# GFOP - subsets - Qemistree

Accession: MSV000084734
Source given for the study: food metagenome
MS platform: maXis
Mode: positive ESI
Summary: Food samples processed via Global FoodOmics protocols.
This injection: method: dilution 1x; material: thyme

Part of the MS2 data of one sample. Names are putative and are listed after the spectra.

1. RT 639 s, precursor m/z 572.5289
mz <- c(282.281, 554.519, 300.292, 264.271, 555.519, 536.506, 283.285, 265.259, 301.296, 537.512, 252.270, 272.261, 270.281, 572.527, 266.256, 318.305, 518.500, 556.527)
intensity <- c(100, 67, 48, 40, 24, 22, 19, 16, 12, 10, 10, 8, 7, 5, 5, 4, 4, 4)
ann <- c("C18H36NO+", "C34H68NO4+ (loss of H2O)", "C18H38NO2+", "C18H34N+", NA, "C34H66NO3+ (loss of 2 H2O)", NA, NA, NA, NA, "C17H34N+", "C16H34NO2+", "C17H36NO+", "C34H70NO5+ precursor", NA, NA, NA, NA)
2. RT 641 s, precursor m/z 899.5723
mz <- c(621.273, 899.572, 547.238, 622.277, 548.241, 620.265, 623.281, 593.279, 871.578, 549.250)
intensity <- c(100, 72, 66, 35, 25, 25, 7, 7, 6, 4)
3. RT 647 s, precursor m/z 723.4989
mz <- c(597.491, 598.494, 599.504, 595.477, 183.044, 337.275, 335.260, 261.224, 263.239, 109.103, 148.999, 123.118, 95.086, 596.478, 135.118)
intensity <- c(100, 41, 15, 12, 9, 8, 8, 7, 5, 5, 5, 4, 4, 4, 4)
ann <- c(NA, NA, "C39H67O4+ (loss of C2H5O4P)", "C39H63O4+ (loss of C2H9O4P)", "C5H12O5P+", "C21H37O3+", "C21H35O3+", "C18H29O+", "C18H31O+", NA, NA, "C9H15+", "C7H11+", NA, "C10H15+")
4. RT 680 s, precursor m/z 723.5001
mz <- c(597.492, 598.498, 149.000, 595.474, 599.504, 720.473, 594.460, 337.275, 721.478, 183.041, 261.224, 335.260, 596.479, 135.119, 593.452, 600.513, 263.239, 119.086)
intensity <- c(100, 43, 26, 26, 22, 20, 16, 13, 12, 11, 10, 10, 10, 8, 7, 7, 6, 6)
ann <- c(NA, NA, "C4H6O4P+", NA, "C39H67O4+ (loss of C2H5O4P)", NA, NA, "C21H37O3+", NA, NA, "C18H29O+", "C21H35O3+", NA, NA, NA, NA, "C18H31O+", "C9H11+")
5. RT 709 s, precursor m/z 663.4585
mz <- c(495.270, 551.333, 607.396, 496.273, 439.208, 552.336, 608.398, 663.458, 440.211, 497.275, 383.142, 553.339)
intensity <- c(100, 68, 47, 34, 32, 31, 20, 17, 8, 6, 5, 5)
ann <- c("C30H40O4P+ (loss of C12H24)", "C34H48O4P+ (loss of C8H16)", "C38H56O4P+ (loss of C4H8)", NA, "C26H32O4P+", NA, NA, "C42H64O4P+ precursor", NA, NA, "C22H24O4P+", NA)
6. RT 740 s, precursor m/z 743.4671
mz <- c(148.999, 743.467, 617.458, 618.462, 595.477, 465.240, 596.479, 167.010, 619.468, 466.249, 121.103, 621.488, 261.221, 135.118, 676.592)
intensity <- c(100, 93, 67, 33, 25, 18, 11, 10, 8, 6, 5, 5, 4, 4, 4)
ann <- c("C2H7NaO4P+", "C41H69NaO8P+ precursor", NA, NA, "C39H63O4+ (loss of C2H6NaO4P)", NA, NA, NA, NA, NA, NA, "C39H66NaO4+ (loss of C2H3O4P)", NA, "C10H15+", NA)
7. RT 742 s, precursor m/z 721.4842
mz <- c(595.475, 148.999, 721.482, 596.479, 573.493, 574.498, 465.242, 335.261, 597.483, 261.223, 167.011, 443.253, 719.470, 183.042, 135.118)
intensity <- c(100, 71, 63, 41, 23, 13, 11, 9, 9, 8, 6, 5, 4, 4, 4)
ann <- c(NA, NA, "C39H71NaO8P+ precursor", NA, "C37H65O4+ (loss of C2H6NaO4P)", NA, "C23H39NaO6P+", "C21H35O3+", NA, "C18H29O+", NA, "C21H41NaO6P+", NA, NA, "C10H15+")
8. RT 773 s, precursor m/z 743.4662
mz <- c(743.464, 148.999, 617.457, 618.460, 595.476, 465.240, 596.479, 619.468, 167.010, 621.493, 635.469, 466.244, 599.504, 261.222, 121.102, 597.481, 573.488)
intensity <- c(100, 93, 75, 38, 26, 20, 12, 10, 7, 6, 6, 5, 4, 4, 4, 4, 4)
ann <- c("C41H69NaO8P+ precursor", "C2H7NaO4P+", NA, NA, NA, NA, NA, NA, NA, NA, NA, NA, NA, NA, "C9H13+", NA, NA)
9. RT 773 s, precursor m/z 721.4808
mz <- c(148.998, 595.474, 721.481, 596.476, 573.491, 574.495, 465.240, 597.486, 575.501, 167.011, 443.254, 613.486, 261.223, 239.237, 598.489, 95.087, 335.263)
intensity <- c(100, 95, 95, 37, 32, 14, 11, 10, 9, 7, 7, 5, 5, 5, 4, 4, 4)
ann <- c("C2H7NaO4P+", NA, "C39H71NaO8P+ precursor", NA, NA, NA, "C23H39NaO6P+", "C37H66NaO4+ (loss of C2H5O4P)", NA, NA, "C21H41NaO6P+", NA, "C18H29O+", "C16H31O+", NA, "C7H11+", NA)
10. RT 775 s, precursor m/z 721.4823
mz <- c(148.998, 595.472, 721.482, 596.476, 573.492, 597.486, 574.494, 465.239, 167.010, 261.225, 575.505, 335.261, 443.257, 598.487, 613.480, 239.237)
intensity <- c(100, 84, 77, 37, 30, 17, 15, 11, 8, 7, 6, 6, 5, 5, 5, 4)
ann <- c("C2H7NaO4P+", NA, "C39H71NaO8P+ precursor", NA, "C37H65O4+ (loss of C2H6NaO4P)", "C37H66NaO4+ (loss of C2H5O4P)", NA, "C23H39NaO6P+", NA, NA, NA, "C21H35O3+", NA, NA, "C37H66NaO5+ (loss of C2H5O3P)", "C16H31O+")

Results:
1 (572.5289): Likely formula C34H69NO5 ([M+H]+, ion C34H70NO5+).
2 (899.5723): Not annotated.
3 (723.4989): Likely formula C41H71O8P ([M+H]+, ion C41H72O8P+).
Structure candidates for C41H71O8P [M+H]+, most likely first: CCC=CCC=CCC=CCCCCCCCC(=O)OC(COC(=O)CCCCCCCC=CCC=CCCCCC)COP(=O)(O)OCC: 0.47; none of these: 0.53
4 (723.5001): Likely formula C41H71O8P ([M+H]+, ion C41H72O8P+).
Structure candidates for C41H71O8P [M+H]+, most likely first: CCC=CCC=CCC=CCCCCCCCC(=O)OC(COC(=O)CCCCCCCC=CCC=CCCCCC)COP(=O)(O)OCC: 0.47; none of these: 0.53
5 (663.4585): Putatively Tris(2,4-di-tert-butylphenyl)phosphate (C42H63O4P, [M+H]+): CC(C)(C)c1ccc(OP(=O)(Oc2ccc(C(C)(C)C)cc2C(C)(C)C)Oc2ccc(C(C)(C)C)cc2C(C)(C)C)c(C(C)(C)C)c1. Class: Organic acids and derivatives / Organic phosphoric acids and derivatives.
6 (743.4671): Likely formula C41H69O8P ([M+Na]+, ion C41H69NaO8P+). Likely class: Glycerophospholipids.
Structure candidates for C41H69O8P [M+Na]+, most likely first: CCC=CCC=CCC=CCCCCCCCC(=O)OCC(COP(=O)(O)OCC)OC(=O)CCCCCCCC=CCC=CCC=CCC: 0.52; CCC=CCC=CCC=CCCCCCCCCCC(=O)OC(COC(=O)CCCCCC=CCC=CCC=CCC)COP(=O)(O)OCC: 0.11; none of these: 0.37
7 (721.4842): Likely formula C39H71O8P ([M+Na]+, ion C39H71NaO8P+). Likely class: Glycerophospholipids.
Structure candidates for C39H71O8P [M+Na]+, most likely first: CCC=CCC=CCC=CCCCCCCCC(=O)OC(COC(=O)CCCCCCCCCCCCCCC)COP(=O)(O)OCC: 0.30; CCC=CCC=CCC=CCCCCCCCC(=O)OCC(COP(=O)(O)OCC)OC(=O)CCCCCCCCCCCCCCC (in silico): 0.06; CCCCC=CCCCCCCCC(=O)OCC(COP(=O)(O)OCC)OC(=O)CCCCCCCCCC=CCC=CCCCCC: 0.05; none of these: 0.59
8 (743.4662): Likely formula C41H69O8P ([M+Na]+, ion C41H69NaO8P+). Likely class: Glycerophospholipids.
Structure candidates for C41H69O8P [M+Na]+, most likely first: CCC=CCC=CCC=CCCCCCCCC(=O)OCC(COP(=O)(O)OCC)OC(=O)CCCCCCCC=CCC=CCC=CCC: 0.52; CCC=CCC=CCC=CCCCCCCCCCC(=O)OC(COC(=O)CCCCCC=CCC=CCC=CCC)COP(=O)(O)OCC: 0.11; none of these: 0.37
9 (721.4808): Likely formula C39H71O8P ([M+Na]+, ion C39H71NaO8P+). Likely class: Glycerophospholipids.
Structure candidates for C39H71O8P [M+Na]+, most likely first: CCC=CCC=CCC=CCCCCCCCC(=O)OC(COC(=O)CCCCCCCCCCCCCCC)COP(=O)(O)OCC: 0.30; CCC=CCC=CCC=CCCCCCCCC(=O)OCC(COP(=O)(O)OCC)OC(=O)CCCCCCCCCCCCCCC (in silico): 0.06; CCCCC=CCCCCCCCC(=O)OCC(COP(=O)(O)OCC)OC(=O)CCCCCCCCCC=CCC=CCCCCC: 0.05; none of these: 0.59
10 (721.4823): Likely formula C39H71O8P ([M+Na]+, ion C39H71NaO8P+). Likely class: Glycerophospholipids.
Structure candidates for C39H71O8P [M+Na]+, most likely first: CCC=CCC=CCC=CCCCCCCCC(=O)OC(COC(=O)CCCCCCCCCCCCCCC)COP(=O)(O)OCC: 0.30; CCC=CCC=CCC=CCCCCCCCC(=O)OCC(COP(=O)(O)OCC)OC(=O)CCCCCCCCCCCCCCC (in silico): 0.06; CCCCC=CCCCCCCCC(=O)OCC(COP(=O)(O)OCC)OC(=O)CCCCCCCCCC=CCC=CCCCCC: 0.05; none of these: 0.59
